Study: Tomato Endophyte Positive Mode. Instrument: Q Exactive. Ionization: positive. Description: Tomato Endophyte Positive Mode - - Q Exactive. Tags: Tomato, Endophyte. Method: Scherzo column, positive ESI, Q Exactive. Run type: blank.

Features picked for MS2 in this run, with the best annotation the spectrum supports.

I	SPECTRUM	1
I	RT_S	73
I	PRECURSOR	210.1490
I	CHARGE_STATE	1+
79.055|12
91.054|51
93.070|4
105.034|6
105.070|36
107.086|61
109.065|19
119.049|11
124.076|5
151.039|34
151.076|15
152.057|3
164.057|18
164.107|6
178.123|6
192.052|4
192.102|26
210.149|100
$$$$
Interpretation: The ion is C12H20NO2+.
Peak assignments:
  79.055 C6H7+ (loss of C6H13NO2)
  91.054 C7H7+ (loss of C5H13NO2)
  93.070 C7H9+ (loss of C5H11NO2)
  105.034 C7H5O+ (loss of C5H15NO)
  105.070 C8H9+ (loss of C4H11NO2)
  107.086 C8H11+ (loss of C4H9NO2)
  109.065 C7H9O+ (loss of C5H11NO)
  124.076 C7H10NO+ (loss of C5H10O)
  151.076 C9H11O2+ (loss of C3H9N)
  164.107 C10H14NO+ (loss of C2H6O)
  178.123 C11H16NO+ (loss of CH4O)
  210.149 precursor

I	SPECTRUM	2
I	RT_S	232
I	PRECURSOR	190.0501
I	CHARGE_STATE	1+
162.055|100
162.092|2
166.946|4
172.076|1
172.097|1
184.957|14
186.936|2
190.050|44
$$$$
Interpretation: C10H8NO3+; most likely C10H7NO3 as [M+H]+. No structure assigned.
Peak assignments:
  162.055 C9H8NO2+ (loss of CO)
  190.050 precursor
Candidates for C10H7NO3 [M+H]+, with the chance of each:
  Kynurenic acid, O=C(O)c1cc(=O)c2ccccc2[nH]1: 39%
  8-hydroxy-2-quinolinecarboxylic acid, O=C(O)c1ccc2cccc(O)c2n1: 6%
  not listed: 55%

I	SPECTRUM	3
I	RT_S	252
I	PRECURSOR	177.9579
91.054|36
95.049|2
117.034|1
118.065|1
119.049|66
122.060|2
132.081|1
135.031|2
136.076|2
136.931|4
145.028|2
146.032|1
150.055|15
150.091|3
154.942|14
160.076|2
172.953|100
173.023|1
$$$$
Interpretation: No annotation.

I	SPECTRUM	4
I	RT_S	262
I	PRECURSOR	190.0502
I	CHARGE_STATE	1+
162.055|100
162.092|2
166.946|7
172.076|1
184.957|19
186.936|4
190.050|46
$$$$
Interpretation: C10H8NO3+; most likely C10H7NO3 as [M+H]+. No structure assigned.
Peak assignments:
  162.055 C9H8NO2+ (loss of CO)
  190.050 precursor
Candidates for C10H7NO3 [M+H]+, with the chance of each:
  Kynurenic acid, O=C(O)c1cc(=O)c2ccccc2[nH]1: 39%
  8-hydroxy-2-quinolinecarboxylic acid, O=C(O)c1ccc2cccc(O)c2n1: 6%
  not listed: 55%

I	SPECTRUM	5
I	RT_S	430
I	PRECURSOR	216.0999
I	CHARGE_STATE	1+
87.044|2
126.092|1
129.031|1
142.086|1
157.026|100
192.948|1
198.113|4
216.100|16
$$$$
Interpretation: The ion is C11H15NNaO2+. Another ion of the same compound would help confirm this.
Peak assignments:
  157.026 C8H6NaO2+ (loss of C3H9N)
  216.100 precursor

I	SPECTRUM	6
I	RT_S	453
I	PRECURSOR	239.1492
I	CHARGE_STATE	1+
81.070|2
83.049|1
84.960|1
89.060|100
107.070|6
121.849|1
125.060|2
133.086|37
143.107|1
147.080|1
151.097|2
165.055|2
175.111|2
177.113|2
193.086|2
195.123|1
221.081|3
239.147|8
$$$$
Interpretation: The ion is C10H23O6+. Likely class: Organooxygen compounds. May be an in-source fragment.
Peak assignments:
  89.060 C4H9O2+ (loss of C6H14O4)
  107.070 C4H11O3+ (loss of C6H12O3)
  133.086 C6H13O3+ (loss of C4H10O3)
  239.147 precursor

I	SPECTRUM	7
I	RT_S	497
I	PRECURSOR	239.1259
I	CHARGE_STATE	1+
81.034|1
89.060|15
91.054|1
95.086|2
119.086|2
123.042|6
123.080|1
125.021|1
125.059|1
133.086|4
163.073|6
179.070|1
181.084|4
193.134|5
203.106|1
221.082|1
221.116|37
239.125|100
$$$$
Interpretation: C11H20NaO4+; most likely C11H20O4 as [M+Na]+. No structure assigned.
Peak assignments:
  89.060 C4H9O2+ (loss of C7H11NaO2)
  95.086 C7H11+ (loss of C4H9NaO4)
  119.086 C9H11+ (loss of C2H9NaO4)
  123.042 C5H8NaO2+ (loss of C6H12O2)
  133.086 C6H13O3+ (loss of C5H7NaO)
  163.073 C8H12NaO2+ (loss of C3H8O2)
  181.084 C8H14NaO3+ (loss of C3H6O)
  221.116 C11H18NaO3+ (loss of H2O)
  239.125 precursor

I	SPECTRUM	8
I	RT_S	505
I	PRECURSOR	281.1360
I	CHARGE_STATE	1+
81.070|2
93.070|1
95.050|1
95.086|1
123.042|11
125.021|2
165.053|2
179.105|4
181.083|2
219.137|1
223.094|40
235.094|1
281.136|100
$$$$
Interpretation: C13H22NaO5+; most likely C13H22O5 as [M+Na]+. No structure assigned.
Peak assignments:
  81.070 C6H9+
  123.042 C5H8NaO2+ (loss of C8H14O3)
  125.021 C4H6NaO3+ (loss of C9H16O2)
  165.053 C7H10NaO3+ (loss of C6H12O2)
  179.105 C9H16NaO2+ (loss of C4H6O3)
  181.083 C8H14NaO3+ (loss of C5H8O2)
  223.094 C10H16NaO4+ (loss of C3H6O)
  281.136 precursor

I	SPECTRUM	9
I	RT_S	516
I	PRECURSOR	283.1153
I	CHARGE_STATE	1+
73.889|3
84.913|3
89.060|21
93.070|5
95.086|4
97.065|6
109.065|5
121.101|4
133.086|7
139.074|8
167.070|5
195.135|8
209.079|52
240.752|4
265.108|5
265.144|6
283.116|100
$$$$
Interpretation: C12H20NaO6+; most likely C12H20O6 as [M+Na]+. No structure assigned.
Peak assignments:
  89.060 C4H9O2+ (loss of C8H11NaO4)
  93.070 C7H9+ (loss of C5H11NaO6)
  95.086 C7H11+ (loss of C5H9NaO6)
  97.065 C6H9O+ (loss of C6H11NaO5)
  109.065 C7H9O+ (loss of C5H11NaO5)
  121.101 C9H13+ (loss of C3H7NaO6)
  133.086 C6H13O3+ (loss of C6H7NaO3)
  139.074 C6H12NaO2+ (loss of C6H8O4)
  167.070 C9H11O3+ (loss of C3H9NaO3)
  195.135 C10H20NaO2+ (loss of C2O4)
  209.079 C9H14NaO4+ (loss of C3H6O2)
  283.116 precursor

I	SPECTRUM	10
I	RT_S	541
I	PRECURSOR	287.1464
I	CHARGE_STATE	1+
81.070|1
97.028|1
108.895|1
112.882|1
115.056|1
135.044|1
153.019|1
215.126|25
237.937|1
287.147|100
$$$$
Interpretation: C12H24NaO6+; most likely C12H24O6 as [M+Na]+. No structure assigned. Likely class: Carboxylic acids and derivatives.
Peak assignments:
  215.126 C9H20NaO4+ (loss of C3H4O2)
  287.147 precursor
Candidates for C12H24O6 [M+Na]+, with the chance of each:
  3-[2-[2-(2-propoxyethoxy)ethoxy]ethoxy]propanoic acid, CCCOCCOCCOCCOCCC(=O)O: 44%
  not listed: 56%

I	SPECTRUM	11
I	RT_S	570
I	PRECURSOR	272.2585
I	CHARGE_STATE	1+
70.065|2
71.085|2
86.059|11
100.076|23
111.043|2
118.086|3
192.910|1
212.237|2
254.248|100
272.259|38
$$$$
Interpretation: C16H34NO2+; most likely C16H33NO2 as [M+H]+. No structure assigned.
Peak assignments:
  86.059 C4H8NO+ (loss of C12H26O)
  100.076 C5H10NO+ (loss of C11H24O)
  254.248 C16H32NO+ (loss of H2O)
  272.259 precursor
Candidates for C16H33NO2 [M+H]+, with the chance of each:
  CCCCCCCCCCCCN1CCOC(O)C1 (in silico): 11%
  not listed: 89%

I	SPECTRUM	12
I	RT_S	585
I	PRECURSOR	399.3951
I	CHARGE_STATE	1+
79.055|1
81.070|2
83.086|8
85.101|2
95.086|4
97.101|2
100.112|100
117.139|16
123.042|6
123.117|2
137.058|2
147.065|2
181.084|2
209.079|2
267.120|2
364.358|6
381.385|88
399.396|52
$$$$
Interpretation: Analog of 3-hydroxyoctadecanoyl amylamine (CCCCCCCCCCCCCCCC(O)CC(=O)NCCCCC); mass difference +29.0265, +CH3N. Ion C24H51N2O2+, neutral C24H50N2O2. The link is tentative.
Peak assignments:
  81.070 C6H9+
  83.086 C6H11+
  85.101 C6H13+
  95.086 C7H11+
  97.101 C7H13+
  100.112 C6H14N+
  117.139 C6H17N2+
  381.385 C24H49N2O+ (loss of H2O)
  399.396 precursor
